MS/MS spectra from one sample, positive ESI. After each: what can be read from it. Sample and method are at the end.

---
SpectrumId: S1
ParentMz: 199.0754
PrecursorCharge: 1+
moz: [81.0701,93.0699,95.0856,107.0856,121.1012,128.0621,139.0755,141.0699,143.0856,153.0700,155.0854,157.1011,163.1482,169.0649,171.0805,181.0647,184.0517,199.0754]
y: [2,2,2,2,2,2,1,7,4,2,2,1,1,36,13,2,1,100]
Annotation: Ion formula C13H11O2+; adduct and structure open. tR 8.8 min.
Peaks:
  141.0699 C11H9+
  143.0856 C11H11+
  153.0700 C12H9+
  155.0854 C12H11+
  169.0649 C12H9O+
  171.0805 C12H11O+
  181.0647 C13H9O+
  199.0754 C13H11O2+ (precursor)

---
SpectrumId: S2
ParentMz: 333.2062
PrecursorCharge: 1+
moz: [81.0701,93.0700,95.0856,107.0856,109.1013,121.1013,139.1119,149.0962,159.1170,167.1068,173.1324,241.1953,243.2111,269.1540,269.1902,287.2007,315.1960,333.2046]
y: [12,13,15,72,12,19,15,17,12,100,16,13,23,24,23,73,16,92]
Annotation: Tentative: 9-hydroxy-7-(2-hydroxypropan-2-yl)-1,4a-dimethyl-2,3,4,9,10,10a-hexahydrophenanthrene-1-carboxylic acid (C20H28O4, [M+H]+), C12(C)CCCC(C)(C(=O)O)C1CC(O)c1cc(C(C)(C)O)ccc12, or a close isomer. Compound class: Prenol lipids. tR 8.8 min.
Peaks:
  95.0856 C7H11+
  107.0856 C8H11+
  109.1013 C8H13+
  121.1013 C9H13+
  139.1119 C9H15O+
  149.0962 C10H13O+
  159.1170 C12H15+
  167.1068 C10H15O2+
  241.1953 C18H25+
  243.2111 C18H27+
  269.1902 C19H25O+
  287.2007 C19H27O2+
  315.1960 C20H27O3+
  333.2046 C20H29O4+ (precursor)

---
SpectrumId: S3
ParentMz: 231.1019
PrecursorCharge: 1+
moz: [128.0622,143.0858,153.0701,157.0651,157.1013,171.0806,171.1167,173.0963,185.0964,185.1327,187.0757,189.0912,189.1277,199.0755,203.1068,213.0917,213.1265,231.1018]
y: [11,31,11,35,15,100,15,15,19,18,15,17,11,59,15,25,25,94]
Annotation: Ion formula C14H15O3+; adduct and structure open. tR 8.8 min.
Peaks:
  128.0622 C10H8+•
  143.0858 C11H11+
  153.0701 C12H9+
  157.0651 C11H9O+
  157.1013 C12H13+
  171.0806 C12H11O+
  173.0963 C12H13O+
  185.0964 C13H13O+
  187.0757 C12H11O2+
  189.0912 C12H13O2+
  199.0755 C13H11O2+
  203.1068 C13H15O2+
  213.0917 C14H13O2+
  231.1018 C14H15O3+ (precursor)

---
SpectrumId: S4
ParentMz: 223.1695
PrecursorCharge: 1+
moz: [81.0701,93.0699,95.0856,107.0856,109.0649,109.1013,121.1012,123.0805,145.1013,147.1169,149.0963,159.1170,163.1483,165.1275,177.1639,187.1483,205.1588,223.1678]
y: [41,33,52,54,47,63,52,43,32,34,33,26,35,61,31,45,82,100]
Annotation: No annotation. tR 8.8 min.

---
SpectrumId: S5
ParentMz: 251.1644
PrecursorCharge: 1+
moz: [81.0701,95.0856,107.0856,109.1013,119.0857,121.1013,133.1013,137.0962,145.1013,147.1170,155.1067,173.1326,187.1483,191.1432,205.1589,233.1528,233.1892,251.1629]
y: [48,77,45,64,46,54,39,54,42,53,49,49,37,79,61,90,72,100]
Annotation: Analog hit: 5-hydroxyculmorin | CC1(C)C(O)CCC2(C)C3C(O)CC2(C)C(O)C31 | [M+H-H2O]+ | delta +13.9793 | +O -H2. 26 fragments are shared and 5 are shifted. Ion formula C15H23O3+. Probably CH2 oxidized to a carbonyl; the site is not known. Treat the relationship as a lead only. tR 8.9 min.
Peaks:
  81.0701 C6H9+
  95.0856 C7H11+
  107.0856 C8H11+
  109.1013 C8H13+
  119.0857 C9H11+
  121.1013 C9H13+
  133.1013 C10H13+
  137.0962 C9H13O+
  145.1013 C11H13+
  147.1170 C11H15+
  173.1326 C13H17+
  191.1432 C13H19O+
  205.1589 C14H21O+
  233.1528 C15H21O2+
  251.1629 C15H23O3+ (precursor)

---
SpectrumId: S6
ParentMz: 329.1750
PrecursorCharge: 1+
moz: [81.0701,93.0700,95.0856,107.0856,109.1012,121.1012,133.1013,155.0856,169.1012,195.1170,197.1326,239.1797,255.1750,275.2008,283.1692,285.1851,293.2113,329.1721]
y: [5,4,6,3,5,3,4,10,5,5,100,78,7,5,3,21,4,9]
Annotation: Ion formula C20H25O4+; adduct and structure open. tR 9.0 min.
Peaks:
  81.0701 C6H9+
  95.0856 C7H11+
  109.1012 C8H13+
  133.1013 C10H13+
  155.0856 C12H11+
  169.1012 C13H13+
  195.1170 C15H15+
  197.1326 C15H17+
  239.1797 C18H23+
  255.1750 C18H23O+
  285.1851 C19H25O2+
  329.1721 C20H25O4+ (precursor)

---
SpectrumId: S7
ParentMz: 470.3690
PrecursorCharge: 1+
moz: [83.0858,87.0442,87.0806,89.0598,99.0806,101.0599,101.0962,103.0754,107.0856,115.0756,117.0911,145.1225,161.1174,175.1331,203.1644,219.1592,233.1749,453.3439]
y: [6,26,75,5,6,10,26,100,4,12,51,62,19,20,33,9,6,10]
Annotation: C23H52NO8+; most likely C23H48O8 as [M+NH4]+. No structure assigned. Likely class: Organooxygen compounds. tR 9.1 min.
Peaks:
  83.0858 C6H11+
  87.0442 C4H7O2+
  87.0806 C5H11O+
  89.0598 C4H9O2+
  99.0806 C6H11O+
  101.0599 C5H9O2+
  101.0962 C6H13O+
  103.0754 C5H11O2+
  107.0856 C8H11+
  115.0756 C6H11O2+
  117.0911 C6H13O2+
  145.1225 C8H17O2+
  161.1174 C8H17O3+
  175.1331 C9H19O3+
  203.1644 C11H23O3+
  219.1592 C11H23O4+
  233.1749 C12H25O4+
Chance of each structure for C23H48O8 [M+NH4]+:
  CCOCC(C)OCC(C)OCC(C)OCC(C)OCC(C)OCC(C)OCC(C)O (0.26)
  CCOC(C)COC(C)COC(C)COC(C)COC(C)COC(C)COC(C)CO (0.07)
  other (0.67)

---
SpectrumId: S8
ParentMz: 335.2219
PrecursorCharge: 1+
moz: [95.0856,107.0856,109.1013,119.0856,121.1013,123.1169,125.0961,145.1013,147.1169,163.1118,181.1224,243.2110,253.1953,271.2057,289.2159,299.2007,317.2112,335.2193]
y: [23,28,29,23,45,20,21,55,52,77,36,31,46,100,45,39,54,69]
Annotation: C20H30O4, [M+H]+: C=CC1(C)CC(O)C2(CCC3C(C)(C(=O)O)CCCC3(C)C2=O)C1 or an isomer (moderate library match). Compound class: Organic oxygen compounds / Organooxygen compounds. tR 9.2 min.
Peaks:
  107.0856 C8H11+
  109.1013 C8H13+
  119.0856 C9H11+
  121.1013 C9H13+
  123.1169 C9H15+
  125.0961 C8H13O+
  145.1013 C11H13+
  147.1169 C11H15+
  163.1118 C11H15O+
  243.2110 C18H27+
  253.1953 C19H25+
  271.2057 C19H27O+
  289.2159 C19H29O2+
  299.2007 C20H27O2+
  317.2112 C20H29O3+
  335.2193 C20H31O4+ (precursor)

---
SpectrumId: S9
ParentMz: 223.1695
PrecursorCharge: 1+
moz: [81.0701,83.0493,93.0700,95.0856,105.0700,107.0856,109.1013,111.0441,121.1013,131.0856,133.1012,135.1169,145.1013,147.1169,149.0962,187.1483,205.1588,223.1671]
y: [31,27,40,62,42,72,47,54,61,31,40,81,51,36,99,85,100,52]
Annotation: Unknown. tR 9.2 min.

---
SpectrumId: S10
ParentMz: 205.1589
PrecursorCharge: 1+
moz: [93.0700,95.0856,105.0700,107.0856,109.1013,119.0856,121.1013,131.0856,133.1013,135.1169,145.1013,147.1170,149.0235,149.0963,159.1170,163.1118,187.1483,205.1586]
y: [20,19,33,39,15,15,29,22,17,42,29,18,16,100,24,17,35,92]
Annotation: Ion formula C14H21O+; adduct and structure open. Possibly an in-source product of S9. tR 9.2 min.
Peaks:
  93.0700 C7H9+
  95.0856 C7H11+
  105.0700 C8H9+
  107.0856 C8H11+
  109.1013 C8H13+
  119.0856 C9H11+
  121.1013 C9H13+
  131.0856 C10H11+
  133.1013 C10H13+
  135.1169 C10H15+
  145.1013 C11H13+
  147.1170 C11H15+
  149.0963 C10H13O+
  159.1170 C12H15+
  163.1118 C11H15O+
  187.1483 C14H19+
  205.1586 C14H21O+ (precursor)

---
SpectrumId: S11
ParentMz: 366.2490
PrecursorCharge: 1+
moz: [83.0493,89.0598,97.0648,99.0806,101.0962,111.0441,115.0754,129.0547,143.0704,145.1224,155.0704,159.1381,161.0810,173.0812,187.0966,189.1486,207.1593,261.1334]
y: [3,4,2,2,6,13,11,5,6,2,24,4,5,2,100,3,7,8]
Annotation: C17H36NO7+; most likely C17H32O7 as [M+NH4]+. No structure assigned. tR 9.3 min.
Peaks:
  89.0598 C4H9O2+
  101.0962 C6H13O+
  111.0441 C6H7O2+
  115.0754 C6H11O2+
  129.0547 C6H9O3+
  143.0704 C7H11O3+
  155.0704 C8H11O3+
  161.0810 C7H13O4+
  187.0966 C9H15O4+
  207.1593 C10H23O4+
Chance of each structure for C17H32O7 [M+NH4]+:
  CCCCOCCOCCOCCOC(=O)CCCCC(=O)OC (in silico) (0.15)
  other (0.85)

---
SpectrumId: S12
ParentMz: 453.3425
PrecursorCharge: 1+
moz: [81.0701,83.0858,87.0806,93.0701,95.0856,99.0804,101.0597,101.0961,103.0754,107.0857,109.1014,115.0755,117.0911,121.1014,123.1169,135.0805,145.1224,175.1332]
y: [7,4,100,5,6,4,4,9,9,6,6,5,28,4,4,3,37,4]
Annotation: Ion formula C23H49O8+; adduct and structure open. Likely class: Organooxygen compounds. tR 9.3 min.
Peaks:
  81.0701 C6H9+
  87.0806 C5H11O+
  93.0701 C7H9+
  95.0856 C7H11+
  99.0804 C6H11O+
  101.0961 C6H13O+
  103.0754 C5H11O2+
  107.0857 C8H11+
  109.1014 C8H13+
  115.0755 C6H11O2+
  117.0911 C6H13O2+
  145.1224 C8H17O2+
  175.1332 C9H19O3+

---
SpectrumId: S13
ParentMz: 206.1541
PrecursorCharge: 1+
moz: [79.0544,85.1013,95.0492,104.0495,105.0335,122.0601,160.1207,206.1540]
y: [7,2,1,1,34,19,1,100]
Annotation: C13H20NO+; most likely C13H19NO as [M+H]+. No structure assigned. Likely class: Benzene and substituted derivatives. tR 9.3 min.
Peaks:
  79.0544 C6H7+
  85.1013 C6H13+
  105.0335 C7H5O+
  122.0601 C7H8NO+
  206.1540 C13H20NO+ (precursor)
Chance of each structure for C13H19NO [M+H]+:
  N-hexylbenzamide, CCCCCCNC(=O)c1ccccc1 (0.14)
  other (0.86)

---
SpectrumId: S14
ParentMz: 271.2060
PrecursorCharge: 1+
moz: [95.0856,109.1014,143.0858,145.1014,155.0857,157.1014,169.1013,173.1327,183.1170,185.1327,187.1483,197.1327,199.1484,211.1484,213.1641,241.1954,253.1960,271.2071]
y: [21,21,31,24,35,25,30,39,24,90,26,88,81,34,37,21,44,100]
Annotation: Ion formula C19H27O+; adduct and structure open. tR 9.4 min.
Peaks:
  95.0856 C7H11+
  109.1014 C8H13+
  143.0858 C11H11+
  145.1014 C11H13+
  155.0857 C12H11+
  157.1014 C12H13+
  169.1013 C13H13+
  173.1327 C13H17+
  183.1170 C14H15+
  185.1327 C14H17+
  187.1483 C14H19+
  197.1327 C15H17+
  199.1484 C15H19+
  211.1484 C16H19+
  213.1641 C16H21+
  241.1954 C18H25+
  253.1960 C19H25+
  271.2071 C19H27O+ (precursor)

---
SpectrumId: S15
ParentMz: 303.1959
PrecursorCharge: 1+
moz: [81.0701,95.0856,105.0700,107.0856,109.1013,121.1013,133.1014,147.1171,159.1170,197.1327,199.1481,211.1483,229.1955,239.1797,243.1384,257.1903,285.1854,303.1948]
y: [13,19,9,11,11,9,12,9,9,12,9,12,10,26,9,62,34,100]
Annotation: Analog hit: parthenolide | C=C1C(=O)OC2C1CCC(C)=CCCC1(C)OC21 | [M+H]+ | delta +54.0470 | +C4H6. (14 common, 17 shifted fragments) So [M+H]+ of C19H26O3. The scaffold is a hypothesis. tR 9.5 min.
Peaks:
  81.0701 C6H9+
  95.0856 C7H11+
  105.0700 C8H9+
  107.0856 C8H11+
  109.1013 C8H13+
  121.1013 C9H13+
  133.1014 C10H13+
  147.1171 C11H15+
  159.1170 C12H15+
  197.1327 C15H17+
  199.1481 C15H19+
  211.1483 C16H19+
  229.1955 C17H25+
  239.1797 C18H23+
  243.1384 C16H19O2+
  257.1903 C18H25O+
  285.1854 C19H25O2+
  303.1948 C19H27O3+ (precursor)

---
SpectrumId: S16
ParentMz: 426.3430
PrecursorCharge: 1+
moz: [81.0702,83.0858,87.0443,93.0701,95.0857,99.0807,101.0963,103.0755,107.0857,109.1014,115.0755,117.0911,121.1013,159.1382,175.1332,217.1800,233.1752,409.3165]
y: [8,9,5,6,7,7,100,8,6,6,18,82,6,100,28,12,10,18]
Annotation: C21H48NO7+; most likely C21H44O7 as [M+NH4]+. No structure assigned. Likely class: Organooxygen compounds. tR 9.5 min.
Peaks:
  81.0702 C6H9+
  83.0858 C6H11+
  87.0443 C4H7O2+
  93.0701 C7H9+
  95.0857 C7H11+
  99.0807 C6H11O+
  101.0963 C6H13O+
  103.0755 C5H11O2+
  107.0857 C8H11+
  109.1014 C8H13+
  115.0755 C6H11O2+
  117.0911 C6H13O2+
  121.1013 C9H13+
  159.1382 C9H19O2+
  175.1332 C9H19O3+
  217.1800 C12H25O3+
  233.1752 C12H25O4+
  409.3165 C21H45O7+

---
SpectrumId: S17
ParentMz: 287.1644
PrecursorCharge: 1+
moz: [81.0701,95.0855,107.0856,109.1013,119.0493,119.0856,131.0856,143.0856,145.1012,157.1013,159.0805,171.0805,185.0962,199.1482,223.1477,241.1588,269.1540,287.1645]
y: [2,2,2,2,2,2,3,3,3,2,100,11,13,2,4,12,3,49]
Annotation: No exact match. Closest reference: 1,4a-dimethyl-9-oxo-7-propan-2-yl-3,4,10,10a-tetrahydro-2H-phenanthrene-1-carboxylic acid, CC(C)c1ccc2c(c1)C(=O)CC1C(C)(C(=O)O)CCCC21C ([M+H]+ 315.1955), shifted by -28.0313 (-C2H4). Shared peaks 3, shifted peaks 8. So [M+H]+ of C18H22O3. Treat the relationship as a lead only. tR 9.6 min.
Peaks:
  107.0856 C8H11+
  119.0493 C8H7O+
  119.0856 C9H11+
  131.0856 C10H11+
  145.1012 C11H13+
  159.0805 C11H11O+
  171.0805 C12H11O+
  185.0962 C13H13O+
  199.1482 C15H19+
  223.1477 C17H19+
  241.1588 C17H21O+
  287.1645 C18H23O3+ (precursor)

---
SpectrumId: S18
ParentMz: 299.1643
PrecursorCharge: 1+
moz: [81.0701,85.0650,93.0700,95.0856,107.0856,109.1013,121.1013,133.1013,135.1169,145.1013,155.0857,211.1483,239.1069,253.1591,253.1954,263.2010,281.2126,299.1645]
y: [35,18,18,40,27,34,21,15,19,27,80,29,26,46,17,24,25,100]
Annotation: Ion formula C19H23O3+; adduct and structure open. tR 9.6 min.
Peaks:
  81.0701 C6H9+
  85.0650 C5H9O+
  93.0700 C7H9+
  95.0856 C7H11+
  107.0856 C8H11+
  109.1013 C8H13+
  121.1013 C9H13+
  133.1013 C10H13+
  135.1169 C10H15+
  145.1013 C11H13+
  155.0857 C12H11+
  211.1483 C16H19+
  239.1069 C16H15O2+
  253.1591 C18H21O+
  299.1645 C19H23O3+ (precursor)

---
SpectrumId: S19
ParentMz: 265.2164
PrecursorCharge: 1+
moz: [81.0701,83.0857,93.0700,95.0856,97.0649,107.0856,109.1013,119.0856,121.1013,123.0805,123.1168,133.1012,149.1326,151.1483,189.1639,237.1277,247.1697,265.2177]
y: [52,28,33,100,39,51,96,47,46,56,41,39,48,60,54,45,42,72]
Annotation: Ion formula C17H29O2+; adduct and structure open. tR 9.7 min.
Peaks:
  81.0701 C6H9+
  83.0857 C6H11+
  93.0700 C7H9+
  95.0856 C7H11+
  97.0649 C6H9O+
  107.0856 C8H11+
  109.1013 C8H13+
  119.0856 C9H11+
  121.1013 C9H13+
  123.0805 C8H11O+
  123.1168 C9H15+
  133.1012 C10H13+
  149.1326 C11H17+
  151.1483 C11H19+
  189.1639 C14H21+
  265.2177 C17H29O2+ (precursor)

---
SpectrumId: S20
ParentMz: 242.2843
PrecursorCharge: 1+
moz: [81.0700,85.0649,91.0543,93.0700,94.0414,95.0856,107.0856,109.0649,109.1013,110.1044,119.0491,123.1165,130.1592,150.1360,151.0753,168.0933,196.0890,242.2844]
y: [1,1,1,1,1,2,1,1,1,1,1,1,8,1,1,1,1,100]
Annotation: Ion formula C16H36N+; adduct and structure open. Likely class: Organonitrogen compounds. tR 9.8 min.
Peaks:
  130.1592 C8H20N+
  242.2844 C16H36N+ (precursor)

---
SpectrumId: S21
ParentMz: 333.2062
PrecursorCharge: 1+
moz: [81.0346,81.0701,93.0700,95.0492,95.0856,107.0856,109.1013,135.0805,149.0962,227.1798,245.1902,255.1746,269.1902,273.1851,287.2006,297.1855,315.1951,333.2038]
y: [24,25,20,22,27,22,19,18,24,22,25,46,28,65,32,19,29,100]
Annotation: Unassigned. tR 9.8 min.

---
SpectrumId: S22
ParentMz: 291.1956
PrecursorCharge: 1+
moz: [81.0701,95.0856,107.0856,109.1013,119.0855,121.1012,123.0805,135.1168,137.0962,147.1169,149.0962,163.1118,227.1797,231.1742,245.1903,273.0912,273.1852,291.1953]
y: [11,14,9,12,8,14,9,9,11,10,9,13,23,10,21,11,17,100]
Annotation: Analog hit: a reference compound | C=C1CCC2C(C)(C(=O)O)CCCC2(C)C1CCC(=CCO)CO | [M+H-H2O]+ | delta -28.0313 | -C2H4. 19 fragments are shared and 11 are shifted. That gives C18H27O3+. The formula is firmer than the structure. tR 9.8 min.
Peaks:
  81.0701 C6H9+
  95.0856 C7H11+
  107.0856 C8H11+
  109.1013 C8H13+
  119.0855 C9H11+
  121.1012 C9H13+
  123.0805 C8H11O+
  135.1168 C10H15+
  137.0962 C9H13O+
  147.1169 C11H15+
  149.0962 C10H13O+
  163.1118 C11H15O+
  227.1797 C17H23+
  245.1903 C17H25O+
  273.1852 C18H25O2+
  291.1953 C18H27O3+ (precursor)

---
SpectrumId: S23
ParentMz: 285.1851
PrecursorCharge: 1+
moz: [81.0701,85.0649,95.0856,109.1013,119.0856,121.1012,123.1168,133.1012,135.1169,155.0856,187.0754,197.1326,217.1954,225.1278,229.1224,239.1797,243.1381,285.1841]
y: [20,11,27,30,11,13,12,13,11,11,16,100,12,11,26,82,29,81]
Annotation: Ion formula C19H25O2+; adduct and structure open. tR 9.9 min.
Peaks:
  81.0701 C6H9+
  85.0649 C5H9O+
  95.0856 C7H11+
  109.1013 C8H13+
  119.0856 C9H11+
  121.1012 C9H13+
  123.1168 C9H15+
  133.1012 C10H13+
  135.1169 C10H15+
  155.0856 C12H11+
  187.0754 C12H11O2+
  197.1326 C15H17+
  225.1278 C16H17O+
  229.1224 C15H17O2+
  239.1797 C18H23+
  243.1381 C16H19O2+
  285.1841 C19H25O2+ (precursor)

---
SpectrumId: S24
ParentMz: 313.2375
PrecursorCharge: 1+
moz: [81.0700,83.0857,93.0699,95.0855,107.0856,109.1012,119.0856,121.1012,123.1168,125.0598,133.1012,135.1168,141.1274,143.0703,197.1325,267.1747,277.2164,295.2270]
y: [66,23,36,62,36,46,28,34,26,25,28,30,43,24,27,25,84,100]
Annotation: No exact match. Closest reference: FA 18:2;O3 ([M+H-H2O]+ 311.2217), shifted by +2.0157 (+H2). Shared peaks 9, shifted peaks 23. Ion formula C18H33O4+. The link is tentative. tR 9.9 min.
Peaks:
  81.0700 C6H9+
  83.0857 C6H11+
  93.0699 C7H9+
  95.0855 C7H11+
  107.0856 C8H11+
  109.1012 C8H13+
  119.0856 C9H11+
  121.1012 C9H13+
  123.1168 C9H15+
  133.1012 C10H13+
  135.1168 C10H15+
  277.2164 C18H29O2+
  295.2270 C18H31O3+

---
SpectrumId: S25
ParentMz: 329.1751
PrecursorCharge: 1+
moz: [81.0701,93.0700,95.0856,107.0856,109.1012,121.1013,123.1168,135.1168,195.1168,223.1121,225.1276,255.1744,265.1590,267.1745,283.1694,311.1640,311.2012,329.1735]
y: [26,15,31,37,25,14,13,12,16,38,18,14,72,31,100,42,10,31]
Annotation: Ion formula C20H25O4+; adduct and structure open. tR 9.9 min.
Peaks:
  81.0701 C6H9+
  93.0700 C7H9+
  95.0856 C7H11+
  107.0856 C8H11+
  109.1012 C8H13+
  121.1013 C9H13+
  123.1168 C9H15+
  135.1168 C10H15+
  195.1168 C15H15+
  223.1121 C16H15O+
  225.1276 C16H17O+
  255.1744 C18H23O+
  265.1590 C19H21O+
  267.1745 C19H23O+
  283.1694 C19H23O2+
  311.1640 C20H23O3+
  329.1735 C20H25O4+ (precursor)

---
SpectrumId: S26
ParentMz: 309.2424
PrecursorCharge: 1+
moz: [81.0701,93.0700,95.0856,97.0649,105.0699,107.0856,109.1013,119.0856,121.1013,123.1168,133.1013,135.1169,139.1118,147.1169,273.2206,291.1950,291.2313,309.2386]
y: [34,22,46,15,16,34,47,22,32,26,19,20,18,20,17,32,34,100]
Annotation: Level 3: related to FA 20:3, with +O -CH2 (+1.9793 Da). 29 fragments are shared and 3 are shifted. That gives C19H32O3 ([M+H]+). The scaffold is a hypothesis. tR 10.0 min.
Peaks:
  81.0701 C6H9+
  93.0700 C7H9+
  95.0856 C7H11+
  97.0649 C6H9O+
  105.0699 C8H9+
  107.0856 C8H11+
  109.1013 C8H13+
  119.0856 C9H11+
  121.1013 C9H13+
  123.1168 C9H15+
  133.1013 C10H13+
  135.1169 C10H15+
  139.1118 C9H15O+
  147.1169 C11H15+
  291.2313 C19H31O2+

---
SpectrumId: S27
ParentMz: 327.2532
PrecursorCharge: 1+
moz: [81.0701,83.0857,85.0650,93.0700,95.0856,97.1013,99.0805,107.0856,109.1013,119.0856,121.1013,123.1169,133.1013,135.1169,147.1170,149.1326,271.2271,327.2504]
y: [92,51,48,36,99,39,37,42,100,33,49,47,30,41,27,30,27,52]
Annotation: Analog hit: FA 18:1;O2 | [M+H-H2O]+ | delta +30.0106 | +CH2O. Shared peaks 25, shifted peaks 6. That gives C19H35O4+. The scaffold is a hypothesis. tR 10.0 min.
Peaks:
  81.0701 C6H9+
  83.0857 C6H11+
  85.0650 C5H9O+
  93.0700 C7H9+
  95.0856 C7H11+
  97.1013 C7H13+
  99.0805 C6H11O+
  107.0856 C8H11+
  109.1013 C8H13+
  119.0856 C9H11+
  121.1013 C9H13+
  123.1169 C9H15+
  133.1013 C10H13+
  135.1169 C10H15+
  147.1170 C11H15+
  149.1326 C11H17+
  327.2504 C19H35O4+ (precursor)

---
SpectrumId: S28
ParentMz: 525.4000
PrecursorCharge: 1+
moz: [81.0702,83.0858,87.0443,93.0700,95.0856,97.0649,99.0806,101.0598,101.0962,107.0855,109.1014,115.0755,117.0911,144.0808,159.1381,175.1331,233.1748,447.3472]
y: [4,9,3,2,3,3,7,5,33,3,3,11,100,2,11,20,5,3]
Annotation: Ion formula C27H57O9+; adduct and structure open. Likely class: Organooxygen compounds. tR 10.1 min.
Peaks:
  81.0702 C6H9+
  83.0858 C6H11+
  99.0806 C6H11O+
  101.0598 C5H9O2+
  101.0962 C6H13O+
  115.0755 C6H11O2+
  117.0911 C6H13O2+
  159.1381 C9H19O2+
  175.1331 C9H19O3+
  233.1748 C12H25O4+

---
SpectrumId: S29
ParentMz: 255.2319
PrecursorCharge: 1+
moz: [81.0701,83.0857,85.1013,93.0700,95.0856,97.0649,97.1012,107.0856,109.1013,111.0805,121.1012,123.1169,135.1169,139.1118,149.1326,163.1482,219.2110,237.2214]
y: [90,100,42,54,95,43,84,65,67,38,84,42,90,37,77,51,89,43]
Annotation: Ion formula C16H31O2+; adduct and structure open. Likely class: Fatty Acyls. tR 10.2 min.
Peaks:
  81.0701 C6H9+
  83.0857 C6H11+
  85.1013 C6H13+
  93.0700 C7H9+
  95.0856 C7H11+
  97.0649 C6H9O+
  97.1012 C7H13+
  107.0856 C8H11+
  109.1013 C8H13+
  111.0805 C7H11O+
  121.1012 C9H13+
  123.1169 C9H15+
  135.1169 C10H15+
  139.1118 C9H15O+
  219.2110 C16H27+
  237.2214 C16H29O+

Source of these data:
Source given for the study: environmental samples
Mass spectrometer: Q Exactive
Preparation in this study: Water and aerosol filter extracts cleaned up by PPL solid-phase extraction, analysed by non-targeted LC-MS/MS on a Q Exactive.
This injection: material: aerosol filter extract
Data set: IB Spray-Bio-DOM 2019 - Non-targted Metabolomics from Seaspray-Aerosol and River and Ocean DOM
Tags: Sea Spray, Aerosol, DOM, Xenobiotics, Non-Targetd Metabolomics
